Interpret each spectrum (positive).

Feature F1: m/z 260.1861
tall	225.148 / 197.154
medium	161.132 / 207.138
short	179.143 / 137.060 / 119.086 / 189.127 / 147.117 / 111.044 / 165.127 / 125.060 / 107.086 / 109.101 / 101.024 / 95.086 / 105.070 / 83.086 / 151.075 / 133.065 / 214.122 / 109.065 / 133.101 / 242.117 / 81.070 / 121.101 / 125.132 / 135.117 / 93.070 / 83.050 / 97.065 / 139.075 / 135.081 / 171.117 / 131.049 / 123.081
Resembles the [M+CH3CN+H]+ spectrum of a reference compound (CCCCCCC(O)CC=CC(=O)O, m/z 242.1751); the precursor differs by +H2O. (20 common, 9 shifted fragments) Ion formula C13H26NO4+. The formula is firmer than the structure. Eluted at 293 s.

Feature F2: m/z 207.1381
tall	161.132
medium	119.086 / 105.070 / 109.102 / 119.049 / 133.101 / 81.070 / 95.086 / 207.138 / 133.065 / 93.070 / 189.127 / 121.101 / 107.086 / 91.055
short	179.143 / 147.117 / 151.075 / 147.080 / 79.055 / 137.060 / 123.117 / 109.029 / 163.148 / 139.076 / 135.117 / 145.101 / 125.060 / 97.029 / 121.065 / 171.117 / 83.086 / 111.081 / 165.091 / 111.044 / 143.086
Main product ions: 161.132 C12H17+, 119.086 C9H11+. The ion is C13H19O2+. Estimated probability 1.00. Eluted at 306 s.

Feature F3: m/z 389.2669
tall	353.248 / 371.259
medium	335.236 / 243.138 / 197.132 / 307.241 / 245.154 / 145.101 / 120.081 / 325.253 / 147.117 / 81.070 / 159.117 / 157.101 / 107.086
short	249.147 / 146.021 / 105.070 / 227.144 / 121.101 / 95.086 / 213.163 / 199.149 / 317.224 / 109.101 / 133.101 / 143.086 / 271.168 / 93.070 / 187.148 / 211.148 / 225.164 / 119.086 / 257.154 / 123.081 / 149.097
Assigned ions: 371.259 C24H35O3+, 353.248 C24H33O2+, 335.236 C24H31O+, 307.241 C23H31+, 243.138 C16H19O2+, 197.132 C15H17+. Formula only (level 4): ion C24H37O4+; adduct uncertain. Eluted at 311 s.

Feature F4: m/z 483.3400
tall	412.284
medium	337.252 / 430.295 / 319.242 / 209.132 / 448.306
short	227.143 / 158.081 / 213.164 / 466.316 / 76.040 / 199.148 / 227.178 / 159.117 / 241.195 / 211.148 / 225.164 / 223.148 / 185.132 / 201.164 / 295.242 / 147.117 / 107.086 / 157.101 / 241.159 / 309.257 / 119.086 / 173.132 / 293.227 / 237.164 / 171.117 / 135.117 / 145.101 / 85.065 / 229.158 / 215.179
Formula C26H43NO6, ion [M+NH4]+. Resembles glycocholic acid (CC(CCC(=O)NCC(=O)O)C1CCC2C3C(O)CC4CC(O)CCC4(C)C3CC(O)C12C) but not peak for peak; possibly an isomer. Eluted at 331 s.

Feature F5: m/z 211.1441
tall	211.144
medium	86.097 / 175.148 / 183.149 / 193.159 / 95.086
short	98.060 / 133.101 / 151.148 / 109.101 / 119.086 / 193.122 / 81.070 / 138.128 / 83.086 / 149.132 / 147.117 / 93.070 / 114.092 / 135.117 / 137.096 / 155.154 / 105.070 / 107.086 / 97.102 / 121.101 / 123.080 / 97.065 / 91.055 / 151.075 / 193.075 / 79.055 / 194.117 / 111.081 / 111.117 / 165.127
Likely formula C11H18N2O2 ([M+H]+, ion C11H19N2O2+). Estimated probability 0.93. Eluted at 334 s.
Candidates for C11H18N2O2 [M+H]+, with the chance of each: Cyclo(proline-leucine), CC(C)CC1NC(=O)C2CCCN2C1=O (0.17); none of these (0.83)

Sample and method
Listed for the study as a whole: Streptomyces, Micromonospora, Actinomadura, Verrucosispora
MS platform: Q Exactive
This injection: material: bacterial culture crude extract; strain: PTE-049; extract: ethyl acetate; medium: medium A1; time: 7 days; method: Q Exactive, C18, positive mode
Study: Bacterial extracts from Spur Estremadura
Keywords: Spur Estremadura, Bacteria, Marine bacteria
